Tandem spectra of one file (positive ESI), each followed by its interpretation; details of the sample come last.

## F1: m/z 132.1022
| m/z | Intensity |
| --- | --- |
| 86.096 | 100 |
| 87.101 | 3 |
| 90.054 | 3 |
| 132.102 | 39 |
Likely formula C6H13NO2 ([M+H]+, ion C6H14NO2+). Estimated probability 0.99. tR 0.3 min.
Candidates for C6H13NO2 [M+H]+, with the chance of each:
2-(propylamino)propanoic acid, CCCNC(C)C(=O)O (0.10)
Leucine, CC(C)CC(N)C(=O)O (0.09)
something else (0.81)
Peak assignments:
86.096 C5H12N+ (loss of CH2O2)
132.102 C6H14NO2+ precursor

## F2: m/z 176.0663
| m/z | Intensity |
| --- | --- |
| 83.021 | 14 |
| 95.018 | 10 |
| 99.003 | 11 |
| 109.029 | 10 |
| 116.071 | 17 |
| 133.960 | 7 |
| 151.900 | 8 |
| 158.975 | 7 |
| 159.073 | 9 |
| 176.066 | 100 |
Unknown. tR 0.5 min.

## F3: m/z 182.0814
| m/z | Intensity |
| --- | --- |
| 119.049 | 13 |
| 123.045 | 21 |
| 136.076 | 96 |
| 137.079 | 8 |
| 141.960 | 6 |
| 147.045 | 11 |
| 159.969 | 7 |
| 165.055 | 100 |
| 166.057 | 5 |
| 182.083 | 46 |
Putatively Tyrosine (C9H11NO3, [M+H]+): NC(Cc1ccc(O)cc1)C(=O)O. Compound class: Organic acids and derivatives / Carboxylic acids and derivatives. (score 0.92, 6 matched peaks). tR 0.5 min.
Peak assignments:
119.049 C8H7O+ (loss of CH5NO2)
123.045 C7H7O2+ (loss of C2H5NO)
136.076 C8H10NO+ (loss of CH2O2)
165.055 C9H9O3+ (loss of NH3)
182.083 C9H12NO3+ precursor

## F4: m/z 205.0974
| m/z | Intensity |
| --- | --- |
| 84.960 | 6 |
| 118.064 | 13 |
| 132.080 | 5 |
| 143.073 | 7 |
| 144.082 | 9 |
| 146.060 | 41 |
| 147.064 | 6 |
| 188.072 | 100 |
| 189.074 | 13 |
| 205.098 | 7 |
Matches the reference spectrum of Tryptophan. Formula C11H12N2O2, ion [M+H]+, structure NC(Cc1c[nH]c2ccccc12)C(=O)O. Alternative with the same formula: O=C(O)CNCc1c[nH]c2ccccc12. Class: Organoheterocyclic compounds > Indoles and derivatives. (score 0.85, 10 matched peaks). tR 0.7 min.
Peak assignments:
118.064 C8H8N+ (loss of C3H5NO2)
132.080 C9H10N+ (loss of C2H3NO2)
144.082 C10H10N+ (loss of CH3NO2)
146.060 C9H8NO+ (loss of C2H5NO)
188.072 C11H10NO2+ (loss of NH3)
205.098 C11H13N2O2+ precursor

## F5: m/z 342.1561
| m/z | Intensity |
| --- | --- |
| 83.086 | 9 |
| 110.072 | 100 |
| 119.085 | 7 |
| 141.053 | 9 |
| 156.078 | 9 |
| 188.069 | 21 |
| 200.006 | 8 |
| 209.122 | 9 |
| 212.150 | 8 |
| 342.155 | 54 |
Composition C17H20N5O3+; not identified further. Estimated probability 0.98. tR 1.7 min.
Peak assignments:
83.086 C6H11+
110.072 C5H8N3+
119.085 C9H11+
188.069 C9H8N4O+•
342.155 C17H20N5O3+ precursor

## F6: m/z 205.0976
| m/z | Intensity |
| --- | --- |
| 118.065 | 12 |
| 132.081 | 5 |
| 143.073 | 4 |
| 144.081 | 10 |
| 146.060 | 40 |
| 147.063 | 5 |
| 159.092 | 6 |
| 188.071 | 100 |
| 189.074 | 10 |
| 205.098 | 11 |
[M+H]+ of Tryptophan (C11H12N2O2); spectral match. NC(Cc1c[nH]c2ccccc12)C(=O)O Alternative with the same formula: O=C(O)CNCc1c[nH]c2ccccc12. tR 1.9 min.
Peak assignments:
118.065 C8H8N+ (loss of C3H5NO2)
132.081 C9H10N+ (loss of C2H3NO2)
144.081 C10H10N+ (loss of CH3NO2)
146.060 C9H8NO+ (loss of C2H5NO)
159.092 C10H11N2+ (loss of CH2O2)
188.071 C11H10NO2+ (loss of NH3)
205.098 C11H13N2O2+ precursor

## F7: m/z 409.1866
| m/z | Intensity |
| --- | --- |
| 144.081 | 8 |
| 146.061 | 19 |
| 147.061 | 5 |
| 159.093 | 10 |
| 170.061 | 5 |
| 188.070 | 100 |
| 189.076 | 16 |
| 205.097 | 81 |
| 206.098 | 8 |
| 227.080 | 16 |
Composition C22H25N4O4+; not identified further. Class: Indoles and derivatives. Estimated probability 0.99. tR 2.1 min.
Peak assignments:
144.081 C10H10N+
146.061 C9H8NO+
159.093 C10H11N2+
170.061 C11H8NO+
188.070 C11H10NO2+
205.097 C11H13N2O2+

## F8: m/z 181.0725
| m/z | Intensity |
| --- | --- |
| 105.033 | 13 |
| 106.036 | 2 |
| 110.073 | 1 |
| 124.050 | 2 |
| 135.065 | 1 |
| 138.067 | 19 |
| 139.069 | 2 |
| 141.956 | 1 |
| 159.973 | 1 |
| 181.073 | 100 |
Likely formula C7H8N4O2 ([M+H]+, ion C7H9N4O2+). Class: Imidazopyrimidines. Estimated probability 0.97. tR 2.1 min.
Candidates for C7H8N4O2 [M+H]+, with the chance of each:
Theobromine, Cn1cnc2c1c(=O)[nH]c(=O)n2C (0.21)
1,9-dimethyl-5H-purine-2,6-dione, CN1C=NC2C(=O)N(C)C(=O)N=C21 (0.08)
3,9-dimethylpurine-2,6-dione, Cn1cnc2c(=O)[nH]c(=O)n(C)c21 (0.04)
1,7-dimethyl-9H-purine-6,8-dione, Cn1cnc2[nH]c(=O)n(C)c2c1=O (0.03)
something else (0.64)
Peak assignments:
124.050 C5H6N3O+ (loss of C2H3NO)
138.067 C6H8N3O+ (loss of HNCO)
181.073 C7H9N4O2+ precursor

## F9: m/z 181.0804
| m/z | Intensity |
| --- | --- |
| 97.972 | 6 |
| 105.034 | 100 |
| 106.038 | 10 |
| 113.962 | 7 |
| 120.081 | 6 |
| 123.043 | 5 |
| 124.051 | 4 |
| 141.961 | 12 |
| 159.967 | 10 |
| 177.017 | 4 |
Unknown. tR 2.3 min.

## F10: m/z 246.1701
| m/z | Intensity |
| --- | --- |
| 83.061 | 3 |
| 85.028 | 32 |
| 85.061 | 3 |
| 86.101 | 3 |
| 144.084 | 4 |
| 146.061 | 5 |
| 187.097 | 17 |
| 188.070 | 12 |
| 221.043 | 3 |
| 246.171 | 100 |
Composition C12H24NO4+; not identified further. Estimated probability 0.99. tR 2.5 min.
Peak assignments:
85.028 C4H5O2+
187.097 C9H15O4+ (loss of C3H9N)
246.171 C12H24NO4+ precursor

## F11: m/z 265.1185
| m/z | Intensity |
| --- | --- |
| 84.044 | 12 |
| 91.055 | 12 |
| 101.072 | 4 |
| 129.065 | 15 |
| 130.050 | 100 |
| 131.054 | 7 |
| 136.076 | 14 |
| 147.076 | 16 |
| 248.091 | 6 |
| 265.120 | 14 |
Neutral formula C13H16N2O4 ([M+H]+); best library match Phenylacetylglutamine, SMILES NC(=O)CCC(NC(=O)Cc1ccccc1)C(=O)O. Class: Organic acids and derivatives > Carboxylic acids and derivatives. tR 2.5 min.
Peak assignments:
84.044 C4H6NO+
91.055 C7H7+ benzyl/tropylium
101.072 C4H9N2O+
129.065 C5H9N2O2+
130.050 C5H8NO3+ (piece *C(CCC(N)=O)C(=O)O)
136.076 C8H10NO+ (piece *NC(=O)Cc1ccccc1)
147.076 C5H11N2O3+ (piece *NC(CCC(N)=O)C(=O)O)
248.091 C13H14NO4+ (loss of NH3)
265.120 C13H17N2O4+ precursor

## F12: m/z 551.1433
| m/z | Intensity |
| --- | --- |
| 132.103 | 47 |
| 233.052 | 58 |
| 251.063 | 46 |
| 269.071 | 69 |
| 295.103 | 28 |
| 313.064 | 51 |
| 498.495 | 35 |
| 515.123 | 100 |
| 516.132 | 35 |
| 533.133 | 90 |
The ion is best explained as C24H20FN8O7+. tR 3.4 min.
Peak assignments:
515.123 C24H16FN8O5+ (loss of 2 H2O)
516.132 C24H17FN8O5+•
533.133 C24H18FN8O6+ (loss of H2O)

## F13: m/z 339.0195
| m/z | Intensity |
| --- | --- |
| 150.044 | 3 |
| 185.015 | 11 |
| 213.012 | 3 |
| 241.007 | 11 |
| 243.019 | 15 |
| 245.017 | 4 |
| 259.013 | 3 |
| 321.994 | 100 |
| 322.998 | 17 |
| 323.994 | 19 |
[M+H]+ of C14H11ClN2O4S: chlorthalidone, NS(=O)(=O)c1cc(C2(O)NC(=O)c3ccccc32)ccc1Cl, or an isomer much like it. Class: Isoindoles and derivatives. Estimated probability 0.97. tR 3.5 min.
Candidates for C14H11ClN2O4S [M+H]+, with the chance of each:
chlorthalidone, NS(=O)(=O)c1cc(C2(O)NC(=O)c3ccccc32)ccc1Cl (0.34)
2-(4-chloro-3-sulfamoylbenzoyl)benzamide, NC(=O)c1ccccc1C(=O)c1ccc(Cl)c(S(N)(=O)=O)c1 (in silico) (0.05)
something else (0.61)
Peak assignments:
321.994 C14H9ClNO4S+ (loss of NH3)

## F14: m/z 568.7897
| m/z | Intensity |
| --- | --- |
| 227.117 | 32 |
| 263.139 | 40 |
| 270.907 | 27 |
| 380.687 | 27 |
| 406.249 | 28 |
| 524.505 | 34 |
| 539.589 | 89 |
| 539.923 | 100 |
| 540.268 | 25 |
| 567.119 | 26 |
Not annotated. tR 3.6 min.

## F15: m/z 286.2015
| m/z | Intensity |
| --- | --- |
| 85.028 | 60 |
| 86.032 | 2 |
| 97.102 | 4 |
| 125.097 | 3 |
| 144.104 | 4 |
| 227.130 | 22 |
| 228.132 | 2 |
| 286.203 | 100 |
acylcarnitine; CAR 8:1; C15H27NO4; [M+H]+. tR 3.8 min.
Peak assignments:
85.028 C4H5O2+
97.102 C7H13+
125.097 C8H13O+
286.203 C15H28NO4+ precursor

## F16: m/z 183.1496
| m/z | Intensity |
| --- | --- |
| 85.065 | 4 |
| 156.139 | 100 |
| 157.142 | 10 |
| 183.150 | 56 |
Likely formula C10H18N2O ([M+H]+, ion C10H19N2O+). Estimated probability 0.99. tR 3.8 min.
Peak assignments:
85.065 C5H9O+ (loss of C5H10N2)
156.139 C9H18NO+ (loss of HCN)
183.150 C10H19N2O+ precursor

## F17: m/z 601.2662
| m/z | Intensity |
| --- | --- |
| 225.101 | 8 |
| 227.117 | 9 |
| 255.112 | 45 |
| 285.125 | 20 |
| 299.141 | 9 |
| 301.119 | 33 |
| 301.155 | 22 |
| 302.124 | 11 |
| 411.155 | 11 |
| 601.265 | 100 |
Likely formula C33H36N4O7 ([M+H]+, ion C33H37N4O7+). Class: Tetrapyrroles and derivatives. Estimated probability 0.94. tR 3.9 min.
Peak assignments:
225.101 C11H15NO4+•
255.112 C15H15N2O2+
285.125 C19H15N3+•
299.141 C17H19N2O3+
301.119 C16H17N2O4+
301.155 C17H21N2O3+
411.155 C22H23N2O6+
601.265 C33H37N4O7+ precursor

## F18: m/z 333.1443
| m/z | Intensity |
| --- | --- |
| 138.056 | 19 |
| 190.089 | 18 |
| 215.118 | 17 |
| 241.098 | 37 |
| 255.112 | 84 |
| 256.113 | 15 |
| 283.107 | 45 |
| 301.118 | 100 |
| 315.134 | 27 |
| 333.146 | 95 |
Likely formula C17H20N2O5 ([M+H]+, ion C17H21N2O5+). Estimated probability 0.94. tR 4.1 min.
Peak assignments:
138.056 C7H8NO2+
215.118 C13H15N2O+
241.098 C14H13N2O2+ (loss of C3H8O3)
255.112 C15H15N2O2+ (loss of C2H6O3)
283.107 C16H15N2O3+ (loss of CH6O2)
301.118 C16H17N2O4+ (loss of CH4O)
315.134 C17H19N2O4+ (loss of H2O)
333.146 C17H21N2O5+ precursor

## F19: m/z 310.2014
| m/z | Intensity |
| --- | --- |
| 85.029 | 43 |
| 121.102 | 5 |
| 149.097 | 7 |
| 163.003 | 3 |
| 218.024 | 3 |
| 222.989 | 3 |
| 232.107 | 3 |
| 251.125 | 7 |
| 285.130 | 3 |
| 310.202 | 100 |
Composition C17H28NO4+; not identified further. Class: Fatty Acyls. Estimated probability 0.98. tR 4.4 min.
Peak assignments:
85.029 C4H5O2+
149.097 C10H13O+
310.202 C17H28NO4+ precursor

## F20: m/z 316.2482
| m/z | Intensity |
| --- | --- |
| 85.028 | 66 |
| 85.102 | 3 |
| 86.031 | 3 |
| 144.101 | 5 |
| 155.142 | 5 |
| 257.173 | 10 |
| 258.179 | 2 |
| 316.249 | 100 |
acylcarnitine; CAR 10:0; C17H33NO4; [M+H]+. Branching and the place of the chain on the backbone are not determined. tR 5.5 min.
Peak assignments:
85.028 C4H5O2+
85.102 C6H13+
144.101 C7H14NO2+
155.142 C10H19O+
316.249 C17H34NO4+ precursor

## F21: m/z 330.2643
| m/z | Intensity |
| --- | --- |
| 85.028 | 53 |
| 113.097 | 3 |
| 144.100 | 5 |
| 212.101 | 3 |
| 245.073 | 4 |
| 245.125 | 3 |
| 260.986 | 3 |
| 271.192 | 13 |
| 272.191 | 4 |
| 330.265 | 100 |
Composition C18H36NO4+; not identified further. Class: Fatty Acyls. Estimated probability 0.97. tR 5.8 min.
Peak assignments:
85.028 C4H5O2+
113.097 C7H13O+
330.265 C18H36NO4+ precursor

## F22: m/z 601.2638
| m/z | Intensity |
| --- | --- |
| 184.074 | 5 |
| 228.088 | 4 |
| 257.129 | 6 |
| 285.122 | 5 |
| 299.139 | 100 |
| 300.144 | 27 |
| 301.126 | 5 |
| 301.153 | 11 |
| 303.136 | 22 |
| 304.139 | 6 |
Composition C33H37N4O7+; not identified further. Class: Tetrapyrroles and derivatives. Estimated probability 0.95. tR 5.8 min.
Peak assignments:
257.129 C15H17N2O2+
299.139 C17H19N2O3+
301.153 C14H23NO6+•
303.136 C19H17N3O+•

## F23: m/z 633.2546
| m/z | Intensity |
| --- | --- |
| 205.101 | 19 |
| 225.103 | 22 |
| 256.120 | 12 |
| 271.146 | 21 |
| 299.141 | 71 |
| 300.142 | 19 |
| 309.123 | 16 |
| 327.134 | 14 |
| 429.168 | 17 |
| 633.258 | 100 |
Unknown. tR 5.9 min.

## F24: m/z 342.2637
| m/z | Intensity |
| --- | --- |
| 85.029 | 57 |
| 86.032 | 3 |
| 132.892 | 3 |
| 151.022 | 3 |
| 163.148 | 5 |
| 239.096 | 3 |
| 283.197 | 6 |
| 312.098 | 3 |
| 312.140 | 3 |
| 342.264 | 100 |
Composition C19H36NO4+; not identified further. Class: Fatty Acyls. Estimated probability 0.99. tR 5.9 min.
Peak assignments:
85.029 C4H5O2+
163.148 C12H19+
342.264 C19H36NO4+ precursor

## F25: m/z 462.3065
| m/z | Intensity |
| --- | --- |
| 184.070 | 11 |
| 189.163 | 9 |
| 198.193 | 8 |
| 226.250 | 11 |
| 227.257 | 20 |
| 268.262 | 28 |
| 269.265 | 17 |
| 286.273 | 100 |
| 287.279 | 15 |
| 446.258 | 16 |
No confident match or formula. tR 5.9 min.

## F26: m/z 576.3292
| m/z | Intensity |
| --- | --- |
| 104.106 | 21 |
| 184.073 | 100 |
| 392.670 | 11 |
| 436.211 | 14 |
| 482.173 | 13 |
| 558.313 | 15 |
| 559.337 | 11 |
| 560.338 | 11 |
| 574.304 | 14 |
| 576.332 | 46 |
Composition C28H51NO9P+; not identified further. Estimated probability 0.95. tR 6.0 min.
Peak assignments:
104.106 C5H14NO+
184.073 C5H15NO4P+
436.211 C19H35NO8P+
576.332 C28H51NO9P+ precursor

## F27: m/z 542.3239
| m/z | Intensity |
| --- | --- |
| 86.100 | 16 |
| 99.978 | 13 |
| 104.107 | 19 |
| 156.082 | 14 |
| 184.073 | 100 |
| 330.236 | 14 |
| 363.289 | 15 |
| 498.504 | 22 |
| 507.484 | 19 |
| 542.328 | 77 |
LPC 20:5, C28H48NO7P, [M+H]+; lysophosphatidylcholine by its class-specific fragments. tR 6.0 min.
Peak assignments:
99.978 C3O4+•
104.107 C5H14NO+
184.073 C5H15NO4P+
363.289 C23H39O3+
542.328 C28H49NO7P+ precursor

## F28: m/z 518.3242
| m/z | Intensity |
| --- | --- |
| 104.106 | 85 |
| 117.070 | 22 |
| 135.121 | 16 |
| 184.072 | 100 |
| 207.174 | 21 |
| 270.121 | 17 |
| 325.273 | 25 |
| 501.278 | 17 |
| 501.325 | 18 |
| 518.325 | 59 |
Lipid: LPC 18:3 (C26H48NO7P, [M+H]+). Double-bond position and branching are not determined. tR 6.2 min.
Peak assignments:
104.106 C5H14NO+
117.070 C9H9+
184.072 C9H12O4+•
207.174 C14H23O+
325.273 C20H37O3+
518.325 C26H49NO7P+ precursor

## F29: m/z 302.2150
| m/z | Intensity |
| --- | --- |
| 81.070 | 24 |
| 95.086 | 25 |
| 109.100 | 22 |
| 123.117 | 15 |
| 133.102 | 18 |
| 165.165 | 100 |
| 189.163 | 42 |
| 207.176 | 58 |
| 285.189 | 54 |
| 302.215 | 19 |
Composition C16H32NO2S+; not identified further. Class: Fatty Acyls. Estimated probability 0.97. tR 6.2 min.
Peak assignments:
81.070 C6H9+
95.086 C7H11+
109.100 C8H13+
123.117 C9H15+
133.102 C10H13+
165.165 C12H21+
285.189 C16H29O2S+ (loss of NH3)
302.215 C16H32NO2S+ precursor

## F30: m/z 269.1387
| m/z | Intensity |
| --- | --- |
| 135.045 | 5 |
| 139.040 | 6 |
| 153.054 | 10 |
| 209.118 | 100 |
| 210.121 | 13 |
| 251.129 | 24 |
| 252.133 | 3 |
Composition C14H21O5+; not identified further. Estimated probability 0.99. tR 6.3 min.
Peak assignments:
139.040 C7H7O3+
153.054 C8H9O3+
209.118 C12H17O3+ (loss of C2H4O2)
251.129 C14H19O4+ (loss of H2O)

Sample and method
Species: Homo sapiens
MS platform: maXis 4G
Preparation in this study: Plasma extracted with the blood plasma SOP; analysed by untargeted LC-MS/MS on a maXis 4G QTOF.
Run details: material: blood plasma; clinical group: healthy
Project: Nobel twin study blood plasma
